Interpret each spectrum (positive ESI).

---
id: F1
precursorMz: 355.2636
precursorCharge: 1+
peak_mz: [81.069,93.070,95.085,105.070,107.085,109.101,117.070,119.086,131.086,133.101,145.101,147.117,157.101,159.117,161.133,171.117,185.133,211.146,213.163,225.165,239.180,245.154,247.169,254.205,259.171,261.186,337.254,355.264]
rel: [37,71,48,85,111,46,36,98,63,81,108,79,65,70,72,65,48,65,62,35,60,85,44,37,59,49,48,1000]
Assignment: Composition C24H35O2+; not identified further. Class: Steroids and steroid derivatives. tR 4.0 min.
Peak formulas, by exact mass: m/z 93.070 C7H9+; m/z 95.085 C7H11+; m/z 105.070 C8H9+; m/z 107.085 C8H11+; m/z 109.101 C8H13+; m/z 117.070 C9H9+; m/z 119.086 C9H11+; m/z 131.086 C10H11+; m/z 133.101 C10H13+; m/z 145.101 C11H13+; m/z 147.117 C11H15+; m/z 157.101 C12H13+; m/z 159.117 C12H15+; m/z 161.133 C12H17+; m/z 171.117 C13H15+; m/z 213.163 C16H21+; m/z 245.154 C16H21O2+; m/z 247.169 C16H23O2+; m/z 261.186 C17H25O2+; m/z 355.264 C24H35O2+ precursor
Candidates for C24H38O4 [M+H-2H2O]+, with the chance of each: Apocholic acid, CC(CCC(=O)O)C1CCC2=C3CCC4CC(O)CCC4(C)C3CC(O)C21C, p=17%; CC(CCC(=O)O)C1CCC2C3C(O)CC4CCC=CC4(C)C3CC(O)C12C, p=11%; other, p=72%

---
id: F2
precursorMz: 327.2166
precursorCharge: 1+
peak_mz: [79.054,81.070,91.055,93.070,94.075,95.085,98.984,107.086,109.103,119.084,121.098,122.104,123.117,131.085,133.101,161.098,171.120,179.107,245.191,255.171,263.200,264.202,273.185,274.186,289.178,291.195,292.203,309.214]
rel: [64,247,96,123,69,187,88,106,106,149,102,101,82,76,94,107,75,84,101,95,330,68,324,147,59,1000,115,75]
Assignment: Composition C18H31O5+; not identified further. tR 4.1 min.
Peak formulas, by exact mass: m/z 79.054 C6H7+; m/z 81.070 C6H9+; m/z 93.070 C7H9+; m/z 95.085 C7H11+; m/z 107.086 C8H11+; m/z 119.084 C9H11+; m/z 123.117 C9H15+; m/z 131.085 C10H11+; m/z 133.101 C10H13+; m/z 179.107 C11H15O2+; m/z 263.200 C17H27O2+; m/z 273.185 C18H25O2+; m/z 291.195 C18H27O3+; m/z 292.203 C18H28O3+•
Candidates, with the chance of each: delta14-10-PhytoF, CCC(O)C=CC1OC(C(O)CCCCCCCC(=O)O)CC1O as [M+H-H2O]+, p=5%; 16-D1c-PhytoP, CCC(O)C=CC1C(=O)CC(O)C1CCCCCCCC(=O)O as [M+H]+, p=4%; 9-epi-9-E1t-PhytoP, CCC1C(O)CC(=O)C1C=CC(O)CCCCCCCC(=O)O as [M+H]+, p=3%; other, p=88%

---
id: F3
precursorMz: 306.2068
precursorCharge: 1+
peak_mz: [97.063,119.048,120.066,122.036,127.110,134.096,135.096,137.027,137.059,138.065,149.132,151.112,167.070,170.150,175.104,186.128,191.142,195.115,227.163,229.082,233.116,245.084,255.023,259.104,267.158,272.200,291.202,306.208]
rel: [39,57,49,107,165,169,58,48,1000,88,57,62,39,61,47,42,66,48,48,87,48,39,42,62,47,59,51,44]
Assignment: Composition C18H28NO3+; not identified further. Class: Phenols. tR 4.3 min.
Peak formulas, by exact mass: m/z 119.048 C8H7O+; m/z 120.066 C4H10NO3+; m/z 122.036 C7H6O2+•; m/z 134.096 C9H12N+; m/z 137.059 C8H9O2+; m/z 149.132 C11H17+; m/z 151.112 C10H15O+; m/z 186.128 C13H16N+; m/z 191.142 C13H19O+; m/z 227.163 C13H23O3+; m/z 233.116 C14H17O3+; m/z 306.208 C18H28NO3+ precursor
Candidates for C18H27NO3 [M+H]+, with the chance of each: N-[(4-hydroxy-3-methoxyphenyl)methyl]dec-2-enamide, CCCCCCCC=CC(=O)NCc1ccc(O)c(OC)c1, p=9%; N-[(4-hydroxy-3-methoxyphenyl)methyl]dec-9-enamide, C=CCCCCCCCC(=O)NCc1ccc(O)c(OC)c1, p=6%; other, p=85%

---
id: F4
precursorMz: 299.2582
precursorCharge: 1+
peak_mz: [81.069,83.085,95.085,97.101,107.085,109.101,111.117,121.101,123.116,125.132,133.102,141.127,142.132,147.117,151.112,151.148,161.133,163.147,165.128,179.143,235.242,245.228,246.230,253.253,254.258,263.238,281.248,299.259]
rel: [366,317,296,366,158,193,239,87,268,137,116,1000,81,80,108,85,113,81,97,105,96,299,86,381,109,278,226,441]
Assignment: Composition C18H35O3+; not identified further. Class: Fatty Acyls. tR 6.1 min.
Peak formulas, by exact mass: m/z 81.069 C6H9+; m/z 83.085 C6H11+; m/z 95.085 C7H11+; m/z 97.101 C7H13+; m/z 107.085 C8H11+; m/z 109.101 C8H13+; m/z 111.117 C8H15+; m/z 121.101 C9H13+; m/z 123.116 C9H15+; m/z 125.132 C9H17+; m/z 133.102 C10H13+; m/z 141.127 C9H17O+; m/z 147.117 C11H15+; m/z 151.112 C10H15O+; m/z 151.148 C11H19+; m/z 161.133 C12H17+; m/z 163.147 C12H19+; m/z 235.242 C17H31+; m/z 253.253 C17H33O+; m/z 263.238 C18H31O+; m/z 281.248 C18H33O2+; m/z 299.259 C18H35O3+ precursor

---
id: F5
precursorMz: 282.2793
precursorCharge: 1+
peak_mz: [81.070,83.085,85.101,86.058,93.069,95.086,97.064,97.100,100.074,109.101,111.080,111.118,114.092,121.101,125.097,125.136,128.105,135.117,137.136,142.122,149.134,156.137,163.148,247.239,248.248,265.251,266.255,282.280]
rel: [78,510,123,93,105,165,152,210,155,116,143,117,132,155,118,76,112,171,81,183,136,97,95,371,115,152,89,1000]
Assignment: Likely formula C18H35NO ([M+H]+, ion C18H36NO+). Class: Fatty Acyls. tR 6.8 min.
Peak formulas, by exact mass: m/z 81.070 C6H9+; m/z 83.085 C6H11+; m/z 85.101 C6H13+; m/z 93.069 C7H9+; m/z 95.086 C7H11+; m/z 97.064 C6H9O+; m/z 97.100 C7H13+; m/z 109.101 C8H13+; m/z 111.080 C7H11O+; m/z 121.101 C9H13+; m/z 125.097 C8H13O+; m/z 135.117 C10H15+; m/z 142.122 C8H16NO+; m/z 282.280 C18H36NO+ precursor

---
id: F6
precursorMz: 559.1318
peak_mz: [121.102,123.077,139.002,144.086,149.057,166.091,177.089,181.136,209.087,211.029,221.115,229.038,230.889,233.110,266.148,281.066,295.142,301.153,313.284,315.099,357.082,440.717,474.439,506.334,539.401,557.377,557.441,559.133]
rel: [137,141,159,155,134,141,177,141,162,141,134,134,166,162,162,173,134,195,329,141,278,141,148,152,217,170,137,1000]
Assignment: No annotation. tR 7.3 min.

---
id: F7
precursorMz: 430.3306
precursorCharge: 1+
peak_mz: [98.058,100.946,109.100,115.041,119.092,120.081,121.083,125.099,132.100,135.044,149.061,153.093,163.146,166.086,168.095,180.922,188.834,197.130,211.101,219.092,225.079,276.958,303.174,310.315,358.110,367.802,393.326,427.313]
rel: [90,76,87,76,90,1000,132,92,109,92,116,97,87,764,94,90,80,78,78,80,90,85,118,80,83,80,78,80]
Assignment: Composition C27H44NO3+; not identified further. tR 7.4 min.
Peak formulas, by exact mass: m/z 109.100 C8H13+; m/z 120.081 C8H10N+; m/z 135.044 C8H7O2+; m/z 166.086 C9H12NO2+

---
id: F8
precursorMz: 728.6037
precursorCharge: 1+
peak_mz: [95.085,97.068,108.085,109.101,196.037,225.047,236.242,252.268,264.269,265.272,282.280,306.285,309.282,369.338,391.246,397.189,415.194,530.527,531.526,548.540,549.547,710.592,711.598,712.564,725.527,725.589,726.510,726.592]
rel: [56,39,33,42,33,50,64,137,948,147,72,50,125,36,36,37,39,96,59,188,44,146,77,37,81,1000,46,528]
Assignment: Lipid: HexCer 18:1;O2/18:0 (C42H81NO8, [M+H]+). tR 9.4 min.
Peak formulas, by exact mass: m/z 95.085 C7H11+; m/z 109.101 C8H13+; m/z 252.268 C17H34N+; m/z 264.269 C18H34N+; m/z 548.540 C36H70NO2+; m/z 710.592 C42H80NO7+

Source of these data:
Sample origin: Homo sapiens
Acquired on: maXis
Preparation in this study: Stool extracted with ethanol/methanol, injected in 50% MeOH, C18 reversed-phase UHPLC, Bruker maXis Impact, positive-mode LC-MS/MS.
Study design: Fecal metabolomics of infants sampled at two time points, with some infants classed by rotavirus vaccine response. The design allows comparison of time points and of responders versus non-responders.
This injection: extract: ethanol extraction; recent antibiotic use: <6 months; material: stool
Study: CMI - UVA Fecal Metabolomics 10.11.2018
Accession: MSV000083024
